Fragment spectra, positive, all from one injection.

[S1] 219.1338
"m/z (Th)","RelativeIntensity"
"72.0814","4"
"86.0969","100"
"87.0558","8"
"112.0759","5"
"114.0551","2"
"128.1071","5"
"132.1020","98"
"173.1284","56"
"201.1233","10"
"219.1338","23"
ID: Ion formula C9H19N2O4+; adduct and structure open. Likely class: Carboxylic acids and derivatives. Confidence 1.00. tR 180 s.
Peaks:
- 86.0969: C5H12N+
- 87.0558: C3H7N2O+
- 112.0759: C6H10NO+
- 128.1071: C7H14NO+
- 132.1020: C6H14NO2+
- 173.1284: C8H17N2O2+
- 201.1233: C9H17N2O3+
- 219.1338: precursor

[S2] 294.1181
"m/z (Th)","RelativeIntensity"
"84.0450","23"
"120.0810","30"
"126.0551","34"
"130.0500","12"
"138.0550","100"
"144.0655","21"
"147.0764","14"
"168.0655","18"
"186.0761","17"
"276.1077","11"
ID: Level 2: N-Acetylmuramic Acid | C11H19NO8 | [M+H]+ | CC(O)=NC1C(O)OC(CO)C(O)C1OC(C)C(=O)O. Class: Organic oxygen compounds > Organooxygen compounds. tR 180 s.
Peaks:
- 84.0450: C4H6NO+
- 126.0551: C6H8NO2+
- 138.0550: C7H8NO2+
- 144.0655: C6H10NO3+
- 168.0655: C8H10NO3+
- 186.0761: C8H12NO4+
- 276.1077: C11H18NO7+

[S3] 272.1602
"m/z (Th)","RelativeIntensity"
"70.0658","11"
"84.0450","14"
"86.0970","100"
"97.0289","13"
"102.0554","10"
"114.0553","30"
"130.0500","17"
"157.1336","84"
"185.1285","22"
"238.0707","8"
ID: Ion formula C12H22N3O4+; adduct and structure open. Another ion of the same compound would help confirm this. Confidence 0.91. tR 190 s.
Peaks:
- 70.0658: C4H8N+
- 84.0450: C4H6NO+
- 86.0970: C5H12N+
- 97.0289: C5H5O2+
- 102.0554: C4H8NO2+
- 114.0553: C5H8NO2+
- 130.0500: C5H8NO3+
- 157.1336: C8H17N2O+
- 185.1285: C9H17N2O2+

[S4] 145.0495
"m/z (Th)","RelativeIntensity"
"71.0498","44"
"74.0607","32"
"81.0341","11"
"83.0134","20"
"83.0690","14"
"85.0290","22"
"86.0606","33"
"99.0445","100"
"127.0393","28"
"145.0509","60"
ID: Ion formula C6H9O4+; adduct and structure open. Confidence 1.00. tR 190 s.
Peaks:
- 71.0498: C4H7O+
- 81.0341: C5H5O+
- 83.0134: C4H3O2+
- 85.0290: C4H5O2+
- 99.0445: C5H7O2+
- 127.0393: C6H7O3+
- 145.0509: precursor

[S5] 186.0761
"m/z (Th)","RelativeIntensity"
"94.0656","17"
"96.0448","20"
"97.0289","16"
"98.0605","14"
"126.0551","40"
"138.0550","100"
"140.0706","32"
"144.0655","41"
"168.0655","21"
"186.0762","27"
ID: Ion formula C8H12NO4+; adduct and structure open. Likely class: Organooxygen compounds. Confidence 1.00. tR 192 s.
Peaks:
- 94.0656: C6H8N+
- 96.0448: C5H6NO+
- 97.0289: C5H5O2+
- 98.0605: C5H8NO+
- 126.0551: C6H8NO2+
- 138.0550: C7H8NO2+
- 140.0706: C7H10NO2+
- 144.0655: C6H10NO3+
- 168.0655: C8H10NO3+
- 186.0762: precursor

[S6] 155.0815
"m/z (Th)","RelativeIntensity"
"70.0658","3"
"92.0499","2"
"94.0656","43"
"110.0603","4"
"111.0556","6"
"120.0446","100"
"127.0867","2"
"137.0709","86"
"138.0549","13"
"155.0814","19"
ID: Likely formula C7H10N2O2 ([M+H]+, ion C7H11N2O2+). Confidence 0.75. tR 193 s.
Peaks:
- 94.0656: C6H8N+
- 111.0556: C5H7N2O+
- 120.0446: C7H6NO+
- 137.0709: C7H9N2O+
- 138.0549: C7H8NO2+
- 155.0814: precursor

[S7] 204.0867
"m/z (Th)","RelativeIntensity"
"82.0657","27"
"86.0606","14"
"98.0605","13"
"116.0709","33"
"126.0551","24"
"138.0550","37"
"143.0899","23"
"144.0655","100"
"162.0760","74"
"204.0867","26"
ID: Ion formula C8H14NO5+; adduct and structure open. Possibly formed in the source. Confidence 1.00. tR 194 s.
Peaks:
- 82.0657: C5H8N+
- 86.0606: C4H8NO+
- 98.0605: C5H8NO+
- 116.0709: C5H10NO2+
- 126.0551: C6H8NO2+
- 138.0550: C7H8NO2+
- 144.0655: C6H10NO3+
- 162.0760: C6H12NO4+
- 204.0867: precursor

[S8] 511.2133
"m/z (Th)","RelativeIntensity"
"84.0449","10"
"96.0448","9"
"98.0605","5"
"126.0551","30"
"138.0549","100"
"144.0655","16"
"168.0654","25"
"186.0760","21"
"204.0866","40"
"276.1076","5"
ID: Ion formula C20H35N2O13+; adduct and structure open. Likely class: Organooxygen compounds. Confidence 1.00. tR 195 s.
Peaks:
- 84.0449: C4H6NO+
- 96.0448: C5H6NO+
- 98.0605: C5H8NO+
- 126.0551: C6H8NO2+
- 138.0549: C7H8NO2+
- 144.0655: C6H10NO3+
- 168.0654: C8H10NO3+
- 186.0760: C8H12NO4+
- 204.0866: C8H14NO5+
- 276.1076: C11H18NO7+

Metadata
Species: Streptomyces clavuligerus
Mass spectrometer: Q Exactive
Study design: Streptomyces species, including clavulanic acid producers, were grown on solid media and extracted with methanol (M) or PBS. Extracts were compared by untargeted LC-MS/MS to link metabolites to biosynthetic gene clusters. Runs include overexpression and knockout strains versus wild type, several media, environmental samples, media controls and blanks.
Extract: methanol
Genotype: nocE overexpression
Study: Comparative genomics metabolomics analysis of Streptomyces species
